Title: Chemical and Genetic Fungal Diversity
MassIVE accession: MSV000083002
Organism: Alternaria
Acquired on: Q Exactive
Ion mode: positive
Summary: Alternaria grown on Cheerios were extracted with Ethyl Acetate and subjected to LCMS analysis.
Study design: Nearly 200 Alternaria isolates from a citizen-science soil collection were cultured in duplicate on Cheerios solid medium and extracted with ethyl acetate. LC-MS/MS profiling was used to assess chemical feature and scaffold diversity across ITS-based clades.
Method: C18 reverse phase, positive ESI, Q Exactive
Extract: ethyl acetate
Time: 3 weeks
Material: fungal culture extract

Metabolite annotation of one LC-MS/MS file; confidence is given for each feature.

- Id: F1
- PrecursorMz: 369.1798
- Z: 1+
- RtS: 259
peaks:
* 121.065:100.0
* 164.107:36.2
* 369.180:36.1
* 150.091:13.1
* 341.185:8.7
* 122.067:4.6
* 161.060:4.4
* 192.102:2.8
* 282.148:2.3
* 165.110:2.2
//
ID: C21H25N2O4+; most likely C21H24N2O4 as [M+H]+. No structure assigned.
Peaks:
121.065 = C8H9O+
150.091 = C9H12NO+
161.060 = C10H9O2+
164.107 = C10H14NO+
341.185 = C20H25N2O3+
369.180 = C21H25N2O4+ precursor
Candidates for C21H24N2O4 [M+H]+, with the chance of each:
COc1ccc(CC2NC(=O)C(Cc3ccc(OC)cc3)N(C)C2=O)cc1 (in silico) (0.16)
COc1ccc(CC2C(=O)N(C)C(Cc3ccc(O)cc3)C(=O)N2C)cc1 (in silico) (0.04)
other (0.80)

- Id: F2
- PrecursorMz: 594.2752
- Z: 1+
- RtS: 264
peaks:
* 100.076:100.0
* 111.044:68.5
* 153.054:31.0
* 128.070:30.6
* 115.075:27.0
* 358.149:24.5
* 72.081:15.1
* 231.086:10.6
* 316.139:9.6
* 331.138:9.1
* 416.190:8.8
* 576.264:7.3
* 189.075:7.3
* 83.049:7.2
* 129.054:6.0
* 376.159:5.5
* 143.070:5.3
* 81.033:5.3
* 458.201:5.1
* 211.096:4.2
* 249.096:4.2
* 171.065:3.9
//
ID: C26H44NO14+; most likely C26H43NO14 as [M+H]+. No structure assigned. Likely class: Carboxylic acids and derivatives.
Peaks:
72.081 = C4H10N+
81.033 = C5H5O+
83.049 = C5H7O+
100.076 = C5H10NO+
111.044 = C6H7O2+
115.075 = C6H11O2+
128.070 = C6H10NO2+
129.054 = C6H9O3+
143.070 = C7H11O3+
153.054 = C8H9O3+
189.075 = C8H13O5+
211.096 = C11H15O4+
231.086 = C10H15O6+
249.096 = C10H17O7+
316.139 = C14H22NO7+
331.138 = C15H23O8+
358.149 = C16H24NO8+
376.159 = C16H26NO9+
416.190 = C19H30NO9+
458.201 = C21H32NO10+
576.264 = C26H42NO13+

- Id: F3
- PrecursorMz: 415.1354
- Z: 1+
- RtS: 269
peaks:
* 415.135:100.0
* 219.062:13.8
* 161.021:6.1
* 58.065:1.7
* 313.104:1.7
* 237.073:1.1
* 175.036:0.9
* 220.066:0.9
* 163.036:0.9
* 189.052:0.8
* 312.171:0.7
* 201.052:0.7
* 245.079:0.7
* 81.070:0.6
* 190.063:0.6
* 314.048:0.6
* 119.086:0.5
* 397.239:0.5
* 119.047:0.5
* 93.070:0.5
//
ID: The ion is C20H24NaO8+.
Peaks:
81.070 = C6H9+
161.021 = C7H6NaO3+
163.036 = C7H8NaO3+
175.036 = C8H8NaO3+
189.052 = C9H10NaO3+
201.052 = C10H10NaO3+
219.062 = C10H12NaO4+
237.073 = C10H14NaO5+
245.079 = C12H14NaO4+
313.104 = C16H18NaO5+
415.135 = C20H24NaO8+ precursor

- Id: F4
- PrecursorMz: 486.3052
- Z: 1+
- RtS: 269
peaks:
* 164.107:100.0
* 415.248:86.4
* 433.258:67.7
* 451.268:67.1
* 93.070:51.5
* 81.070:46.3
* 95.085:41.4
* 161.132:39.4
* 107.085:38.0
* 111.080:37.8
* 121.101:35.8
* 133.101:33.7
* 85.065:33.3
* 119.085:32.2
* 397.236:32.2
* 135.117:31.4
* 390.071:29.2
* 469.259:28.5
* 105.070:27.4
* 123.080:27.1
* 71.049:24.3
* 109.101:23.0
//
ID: The ion is C25H44NO8+.
Peaks:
71.049 = C4H7O+
81.070 = C6H9+
85.065 = C5H9O+
93.070 = C7H9+
95.085 = C7H11+
105.070 = C8H9+
107.085 = C8H11+
109.101 = C8H13+
111.080 = C7H11O+
119.085 = C9H11+
123.080 = C8H11O+
133.101 = C10H13+
135.117 = C10H15+
161.132 = C12H17+
164.107 = C10H14NO+
397.236 = C25H33O4+
415.248 = C25H35O5+
433.258 = C25H37O6+
451.268 = C25H39O7+

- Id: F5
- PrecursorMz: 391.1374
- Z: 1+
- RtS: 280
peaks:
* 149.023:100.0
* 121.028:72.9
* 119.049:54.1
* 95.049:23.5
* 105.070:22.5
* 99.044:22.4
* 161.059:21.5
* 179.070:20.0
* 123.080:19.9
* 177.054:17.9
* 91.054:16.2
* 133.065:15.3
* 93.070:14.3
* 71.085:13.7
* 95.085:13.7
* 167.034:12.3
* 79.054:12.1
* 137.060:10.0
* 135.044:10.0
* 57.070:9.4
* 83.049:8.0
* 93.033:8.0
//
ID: The ion is C20H23O8+.
Peaks:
57.070 = C4H9+
71.085 = C5H11+
79.054 = C6H7+
83.049 = C5H7O+
91.054 = C7H7+
93.033 = C6H5O+
93.070 = C7H9+
95.049 = C6H7O+
95.085 = C7H11+
99.044 = C5H7O2+
105.070 = C8H9+
119.049 = C8H7O+
121.028 = C7H5O2+
123.080 = C8H11O+
133.065 = C9H9O+
135.044 = C8H7O2+
137.060 = C8H9O2+
149.023 = C8H5O3+
161.059 = C10H9O2+
167.034 = C8H7O4+
177.054 = C10H9O3+
179.070 = C10H11O3+
